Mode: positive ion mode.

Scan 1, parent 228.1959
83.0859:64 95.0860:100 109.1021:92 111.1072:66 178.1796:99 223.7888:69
Composition C13H26NO2+; not identified further. Estimated probability 0.94. tR 7 s.
Fragment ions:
m/z 109.1021 C8H13+
m/z 95.0860 C7H11+
m/z 83.0859 C6H11+

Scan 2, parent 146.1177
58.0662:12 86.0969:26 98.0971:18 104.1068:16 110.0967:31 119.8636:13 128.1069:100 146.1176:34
Composition C7H16NO2+; not identified further. Estimated probability 1.00. tR 8 s.
Fragment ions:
m/z 146.1176 precursor
m/z 128.1069 C7H14NO+ (H2O lost)
m/z 110.0967 C7H12N+ (2 H2O lost)
m/z 104.1068 C5H14NO+ (C2H2O lost)
m/z 98.0971 C6H12N+ (CH4O2 lost)
m/z 86.0969 C5H12N+ (C2H4O2 lost)
m/z 58.0662 C3H8N+ (C4H8O2 lost)

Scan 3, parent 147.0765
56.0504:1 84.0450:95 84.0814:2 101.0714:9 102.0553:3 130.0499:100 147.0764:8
[M+H]+, C5H10N2O3, N=C(O)CCC(N)C(=O)O, Glutamine [level 2]. tR 10 s.
Fragment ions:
m/z 147.0764 precursor
m/z 130.0499 C5H8NO3+ (NH3 lost)
m/z 102.0553 C4H8NO2+ (CH3NO lost)
m/z 101.0714 C4H9N2O+ (CH2O2 lost)
m/z 84.0450 C4H6NO+ (CH5NO2 lost)
m/z 56.0504 C3H6N+ (C2H5NO3 lost)

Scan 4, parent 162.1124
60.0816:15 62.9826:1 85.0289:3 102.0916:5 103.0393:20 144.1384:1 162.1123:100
Composition C7H16NO3+; not identified further. Estimated probability 1.00. tR 11 s.
Fragment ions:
m/z 162.1123 precursor
m/z 103.0393 C4H7O3+ (C3H9N lost)
m/z 102.0916 C5H12NO+ (C2H4O2 lost)
m/z 85.0289 C4H5O2+ (C3H11NO lost)
m/z 60.0816 C3H10N+

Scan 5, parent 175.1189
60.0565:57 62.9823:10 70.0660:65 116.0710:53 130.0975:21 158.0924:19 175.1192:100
Putatively Arginine (C6H14N4O2, [M+H]+): NC(CCCNC(=N)N)C(=O)O. tR 25 s.
Fragment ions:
m/z 175.1192 precursor
m/z 158.0924 C6H12N3O2+ (NH3 lost)
m/z 130.0975 C5H12N3O+ (CH3NO lost)
m/z 116.0710 C5H10NO2+ (CH5N3 lost)
m/z 70.0660 C4H8N+

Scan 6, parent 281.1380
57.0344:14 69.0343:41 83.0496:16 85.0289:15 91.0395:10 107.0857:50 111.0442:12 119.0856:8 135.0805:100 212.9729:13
Composition C15H21O5+; not identified further. Estimated probability 1.00. tR 29 s.
Candidates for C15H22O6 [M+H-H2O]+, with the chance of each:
0.27 Cc1ccc(C2OC(CO)C(O)C(C(O)CO)O2)cc1C
0.09 Cc1ccc(C2OCC(O)C(C(O)C(O)CO)O2)cc1C
0.07 Cc1ccc(C2OCC(O)C(C(O)C(O)CO)O2)c(C)c1
0.57 something else
Fragment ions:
m/z 135.0805 C9H11O+
m/z 119.0856 C9H11+
m/z 111.0442 C6H7O2+
m/z 107.0857 C8H11+
m/z 91.0395 C3H7O3+
m/z 85.0289 C4H5O2+
m/z 83.0496 C5H7O+
m/z 69.0343 C4H5O+
m/z 57.0344 C3H5O+

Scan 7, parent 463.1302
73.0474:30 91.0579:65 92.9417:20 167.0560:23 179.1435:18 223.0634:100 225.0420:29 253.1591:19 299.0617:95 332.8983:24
Composition C23H22F3N2O3S+; not identified further. Estimated probability 0.94. tR 33 s.
Fragment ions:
m/z 299.0617 C16H13NO3S+•
m/z 253.1591 C18H21O+
m/z 179.1435 C12H19O+
m/z 91.0579 C4H11S+

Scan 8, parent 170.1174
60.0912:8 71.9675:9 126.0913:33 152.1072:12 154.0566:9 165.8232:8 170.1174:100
Composition C9H16NO2+; not identified further. Estimated probability 0.92. tR 42 s.
Fragment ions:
m/z 170.1174 precursor
m/z 152.1072 C9H14NO+ (H2O lost)
m/z 126.0913 C7H12NO+ (C2H4O lost)

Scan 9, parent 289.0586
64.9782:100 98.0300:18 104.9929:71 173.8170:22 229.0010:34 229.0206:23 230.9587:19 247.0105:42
Unknown. tR 46 s.

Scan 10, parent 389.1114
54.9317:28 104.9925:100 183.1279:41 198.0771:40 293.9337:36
Unknown. tR 48 s.

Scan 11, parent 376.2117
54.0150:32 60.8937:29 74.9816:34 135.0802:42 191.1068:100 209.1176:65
[M+NH4]+ of C21H26O5: Bisphenol A (2,3-dihydroxypropyl) glycidyl ether, CC(C)(c1ccc(OCC(O)CO)cc1)c1ccc(OCC2CO2)cc1, or an isomer much like it. Likely class: Benzene and substituted derivatives. Estimated probability 0.91. tR 61 s.
Candidates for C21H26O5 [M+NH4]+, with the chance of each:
0.28 Bisphenol A (2,3-dihydroxypropyl) glycidyl ether, CC(C)(c1ccc(OCC(O)CO)cc1)c1ccc(OCC2CO2)cc1
0.72 something else
Fragment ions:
m/z 209.1176 C12H17O3+
m/z 191.1068 C12H15O2+
m/z 135.0802 C9H11O+

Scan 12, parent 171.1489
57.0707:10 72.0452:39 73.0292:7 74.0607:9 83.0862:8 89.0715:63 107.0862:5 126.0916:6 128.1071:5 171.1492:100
C9H19N2O+; most likely C9H18N2O as [M+H]+. No structure assigned. Estimated probability 0.95. tR 74 s.
Candidates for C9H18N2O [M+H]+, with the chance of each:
0.36 3-Cyclohexyl-1,1-dimethylurea, CN(C)C(=O)NC1CCCCC1
0.64 something else
Fragment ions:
m/z 171.1492 precursor
m/z 128.1071 C7H14NO+ (C2H5N lost)
m/z 126.0916 C7H12NO+ (C2H7N lost)
m/z 107.0862 C8H11+ (CH8N2O lost)
m/z 89.0715 C3H9N2O+ (C6H10 lost)
m/z 83.0862 C6H11+ (C3H8N2O lost)
m/z 74.0607 C3H8NO+ (C6H11N lost)
m/z 72.0452 C3H6NO+ (C6H13N lost)
m/z 57.0707 C4H9+

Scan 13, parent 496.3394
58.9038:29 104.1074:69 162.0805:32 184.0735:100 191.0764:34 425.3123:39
Fragments are those of a lysophosphatidylcholine. Mass fits LPC 16:0, C24H50NO7P, as [M+H]+. tR 84 s.
Fragment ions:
m/z 184.0735 C5H15NO4P+
m/z 104.1074 C5H14NO+

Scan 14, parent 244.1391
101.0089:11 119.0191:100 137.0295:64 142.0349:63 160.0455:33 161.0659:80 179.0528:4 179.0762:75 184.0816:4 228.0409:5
No annotation. tR 97 s.

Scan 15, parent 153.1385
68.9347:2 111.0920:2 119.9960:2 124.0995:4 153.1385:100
Composition C9H17N2+; not identified further. Estimated probability 0.97. tR 105 s.
Fragment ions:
m/z 153.1385 precursor
m/z 111.0920 C6H11N2+ (C3H6 lost)

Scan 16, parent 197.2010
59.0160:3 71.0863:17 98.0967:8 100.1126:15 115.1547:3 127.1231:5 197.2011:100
Composition C12H25N2+; not identified further. Estimated probability 0.99. tR 106 s.
Fragment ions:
m/z 197.2011 precursor
m/z 127.1231 C7H15N2+ (C5H10 lost)
m/z 100.1126 C6H14N+ (C6H11N lost)
m/z 98.0967 C6H12N+ (C6H13N lost)
m/z 71.0863 C5H11+

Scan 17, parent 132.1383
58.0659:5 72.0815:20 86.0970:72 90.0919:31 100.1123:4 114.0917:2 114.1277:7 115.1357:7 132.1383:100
Composition C7H18NO+; not identified further. Estimated probability 1.00. tR 113 s.
Fragment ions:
m/z 132.1383 precursor
m/z 114.1277 C7H16N+ (H2O lost)
m/z 100.1123 C6H14N+ (CH4O lost)
m/z 90.0919 C4H12NO+ (C3H6 lost)
m/z 86.0970 C5H12N+ (C2H6O lost)
m/z 72.0815 C4H10N+ (C3H8O lost)
m/z 58.0659 C3H8N+ (C4H10O lost)

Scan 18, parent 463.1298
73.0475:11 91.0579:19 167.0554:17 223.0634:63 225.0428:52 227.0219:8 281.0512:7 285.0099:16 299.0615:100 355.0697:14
Best ion formula, uncertain: C23H22F3N2O3S+. Likely class: Organooxygen compounds. Estimated probability 0.90. tR 115 s.
Fragment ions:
m/z 355.0697 C19H10F3N2O2+
m/z 299.0615 C16H13NO3S+•
m/z 91.0579 C4H11S+

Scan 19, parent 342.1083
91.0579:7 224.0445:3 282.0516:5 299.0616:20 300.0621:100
Unknown. tR 129 s.

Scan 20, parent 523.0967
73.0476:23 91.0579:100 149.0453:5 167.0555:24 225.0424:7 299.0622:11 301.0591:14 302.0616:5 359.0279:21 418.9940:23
Unknown. tR 132 s.

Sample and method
Species: Homo sapiens
Acquired on: Thermo Scientific Q Exactive Orbitrap
Study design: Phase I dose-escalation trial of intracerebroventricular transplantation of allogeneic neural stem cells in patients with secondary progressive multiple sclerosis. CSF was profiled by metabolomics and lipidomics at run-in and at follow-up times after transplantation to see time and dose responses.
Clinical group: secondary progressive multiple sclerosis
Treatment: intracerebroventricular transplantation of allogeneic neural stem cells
Material: cerebrospinal fluid
Time: 1 month after transplantation
Method: lipidomics positive mode
Dataset: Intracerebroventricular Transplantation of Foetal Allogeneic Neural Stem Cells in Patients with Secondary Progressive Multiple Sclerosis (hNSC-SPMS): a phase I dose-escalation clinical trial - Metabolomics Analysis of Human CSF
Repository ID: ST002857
